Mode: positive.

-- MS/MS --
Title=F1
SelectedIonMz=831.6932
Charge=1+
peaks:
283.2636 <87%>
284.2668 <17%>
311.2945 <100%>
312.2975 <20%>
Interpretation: The ion is C48H95O10+. This ion alone may not settle the call. Estimated probability 0.92. tR 535 s.
Fragment ions: m/z 311.2945 C20H39O2+ | m/z 283.2636 C18H35O2+

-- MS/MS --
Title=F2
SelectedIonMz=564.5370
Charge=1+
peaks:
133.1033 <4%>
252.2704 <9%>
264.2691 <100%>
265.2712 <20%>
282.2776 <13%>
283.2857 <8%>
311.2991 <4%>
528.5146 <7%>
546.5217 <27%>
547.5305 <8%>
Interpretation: Level 3: Cer 18:1;O2/18:1 | C36H69NO3 | [M+H]+. tR 547 s.
Fragment ions: m/z 528.5146 C36H66NO+ loss of 2 H2O | m/z 264.2691 C18H34N+ | m/z 252.2704 C17H34N+

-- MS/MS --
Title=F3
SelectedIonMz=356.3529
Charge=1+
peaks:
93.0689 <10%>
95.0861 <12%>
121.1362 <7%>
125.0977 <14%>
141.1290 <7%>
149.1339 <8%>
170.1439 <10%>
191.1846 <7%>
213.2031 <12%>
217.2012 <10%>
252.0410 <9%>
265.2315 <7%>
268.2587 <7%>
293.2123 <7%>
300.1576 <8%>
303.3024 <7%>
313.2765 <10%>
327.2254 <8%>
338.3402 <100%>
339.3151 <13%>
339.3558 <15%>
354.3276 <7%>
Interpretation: The ion is C22H46NO2+. Estimated probability 0.99. tR 719 s.
Fragment ions: m/z 338.3402 C22H44NO+ loss of H2O | m/z 149.1339 C11H17+ | m/z 141.1290 C9H17O+ | m/z 95.0861 C7H11+

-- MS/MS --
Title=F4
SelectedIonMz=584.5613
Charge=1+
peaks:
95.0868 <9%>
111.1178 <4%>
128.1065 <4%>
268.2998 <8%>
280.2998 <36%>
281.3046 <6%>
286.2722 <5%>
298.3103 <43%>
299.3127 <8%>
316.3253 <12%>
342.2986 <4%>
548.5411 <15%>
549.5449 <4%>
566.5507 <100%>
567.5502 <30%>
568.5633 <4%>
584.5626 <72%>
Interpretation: Ion C36H74NO4+, likely [M+H]+ of C36H73NO4; structure open. Estimated probability 0.97. tR 539 s.
Fragment ions: m/z 584.5626 C36H74NO4+ (precursor) | m/z 566.5507 C36H72NO3+ loss of H2O | m/z 548.5411 C36H70NO2+ loss of 2 H2O | m/z 298.3103 C19H40NO+ | m/z 280.2998 C19H38N+ | m/z 268.2998 C18H38N+ | m/z 128.1065 C7H14NO+ | m/z 111.1178 C8H15+ | m/z 95.0868 C7H11+

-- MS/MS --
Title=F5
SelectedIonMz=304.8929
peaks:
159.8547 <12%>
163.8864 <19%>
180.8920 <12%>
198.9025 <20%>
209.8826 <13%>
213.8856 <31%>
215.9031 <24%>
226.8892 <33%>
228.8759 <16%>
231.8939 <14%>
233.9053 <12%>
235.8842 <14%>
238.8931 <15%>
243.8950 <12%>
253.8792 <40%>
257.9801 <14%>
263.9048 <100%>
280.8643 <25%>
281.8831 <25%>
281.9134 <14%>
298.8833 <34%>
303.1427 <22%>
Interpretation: Unassigned. tR 663 s.

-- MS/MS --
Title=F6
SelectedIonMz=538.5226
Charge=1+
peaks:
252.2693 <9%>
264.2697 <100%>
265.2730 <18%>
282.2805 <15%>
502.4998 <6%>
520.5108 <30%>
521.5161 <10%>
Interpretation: Head-group and chain ions give ceramide: Cer 18:1;O2/16:0, C34H67NO3, [M+H]+. Double-bond positions are not determined. tR 542 s.
Fragment ions: m/z 520.5108 C34H66NO2+ loss of H2O | m/z 502.4998 C34H64NO+ loss of 2 H2O | m/z 282.2805 C18H36NO+ | m/z 264.2697 C18H34N+ | m/z 252.2693 C17H34N+

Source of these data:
Organism: Homo sapiens
Acquired on: maXis
Preparation in this study: Fecal extracts analysed by untargeted LC-MS/MS on a Bruker maXis qTOF mass spectrometer.
Sample: method: maXis qTOF LC-MS/MS; material: feces; plant types per week: fewer than 5
Study: Feature-Based Molecular Networking Workshop - American Gut subset with metadata for plant consumption
